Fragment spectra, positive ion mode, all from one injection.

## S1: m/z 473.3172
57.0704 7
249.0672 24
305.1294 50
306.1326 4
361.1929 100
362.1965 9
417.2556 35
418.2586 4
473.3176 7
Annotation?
Peaks explained: 417.2556 C25H38O3P+, 361.1929 C21H30O3P+, 305.1294 C17H22O3P+. Ion C29H46O3P+, likely [M+H]+ of C29H45O3P; structure open. Eluted at 530 s.
Chance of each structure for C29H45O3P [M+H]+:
  CC(C)(C)c1ccc(OP(C)(=O)Oc2ccc(C(C)(C)C)cc2C(C)(C)C)c(C(C)(C)C)c1, p=0.25
  bis(2,4-ditert-butylphenyl) methyl phosphite, COP(Oc1ccc(C(C)(C)C)cc1C(C)(C)C)Oc1ccc(C(C)(C)C)cc1C(C)(C)C, p=0.14
  Cc1cc(C(C)(C)C)c(OP(O)Oc2ccc(C(C)(C)C)cc2C(C)(C)C)c(C(C)(C)C)c1, p=0.11
  something else, p=0.50

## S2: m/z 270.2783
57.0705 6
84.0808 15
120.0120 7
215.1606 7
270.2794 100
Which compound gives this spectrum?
The ion is C17H36NO+. Eluted at 518 s.

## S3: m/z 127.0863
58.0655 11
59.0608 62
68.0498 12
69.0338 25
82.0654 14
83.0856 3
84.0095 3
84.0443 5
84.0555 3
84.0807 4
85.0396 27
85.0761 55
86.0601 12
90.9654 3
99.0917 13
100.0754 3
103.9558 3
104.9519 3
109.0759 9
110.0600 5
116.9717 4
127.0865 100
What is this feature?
Ion C6H11N2O+, likely [M+H]+ of C6H10N2O; structure open. Eluted at 520 s.
Chance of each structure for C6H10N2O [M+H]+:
  2,4-dimethyl-4,5-dihydro-1H-pyrimidin-6-one, CC1=NC(C)CC(=O)N1, p=0.41
  2-methyl-1,4,5,6-tetrahydro-1,3-diazepin-7-one, CC1=NCCCC(=O)N1, p=0.06
  something else, p=0.53

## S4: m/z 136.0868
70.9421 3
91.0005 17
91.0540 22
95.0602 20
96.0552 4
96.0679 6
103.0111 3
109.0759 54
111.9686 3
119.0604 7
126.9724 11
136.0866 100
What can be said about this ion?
The ion is C7H10N3+. Eluted at 507 s.

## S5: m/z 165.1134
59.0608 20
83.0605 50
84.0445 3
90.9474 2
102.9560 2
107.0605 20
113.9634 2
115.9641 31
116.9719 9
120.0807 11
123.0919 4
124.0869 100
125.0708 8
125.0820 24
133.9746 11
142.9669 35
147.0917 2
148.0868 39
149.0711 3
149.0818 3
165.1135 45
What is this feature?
The ion is C8H13N4+. Eluted at 485 s.

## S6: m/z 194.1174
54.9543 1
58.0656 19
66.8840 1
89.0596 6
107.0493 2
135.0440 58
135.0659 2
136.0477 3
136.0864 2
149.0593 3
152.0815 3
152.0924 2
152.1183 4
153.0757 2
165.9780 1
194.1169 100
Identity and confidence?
The ion is C11H16NO2+. Eluted at 526 s.
Chance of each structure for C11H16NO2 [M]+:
  (4-carboxyphenyl)methyl-trimethylazanium, C[N+](C)(C)Cc1ccc(C(=O)O)cc1, p=0.41
  something else, p=0.59

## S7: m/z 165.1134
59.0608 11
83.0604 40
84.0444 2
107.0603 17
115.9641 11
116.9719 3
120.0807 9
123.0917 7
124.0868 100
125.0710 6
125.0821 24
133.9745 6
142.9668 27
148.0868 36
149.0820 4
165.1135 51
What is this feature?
The ion is C8H13N4+. Eluted at 517 s.

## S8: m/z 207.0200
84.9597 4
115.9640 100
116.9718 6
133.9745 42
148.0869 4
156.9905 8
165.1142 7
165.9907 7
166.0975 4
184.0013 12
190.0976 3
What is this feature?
No confident match or formula. Eluted at 520 s.

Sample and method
Species: Homo sapiens
MS platform: Q Exactive
Preparation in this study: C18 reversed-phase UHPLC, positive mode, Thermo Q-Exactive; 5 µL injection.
Time: 16:00
Method: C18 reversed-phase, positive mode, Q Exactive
Data set: SEED - - part 1 Jan 2018
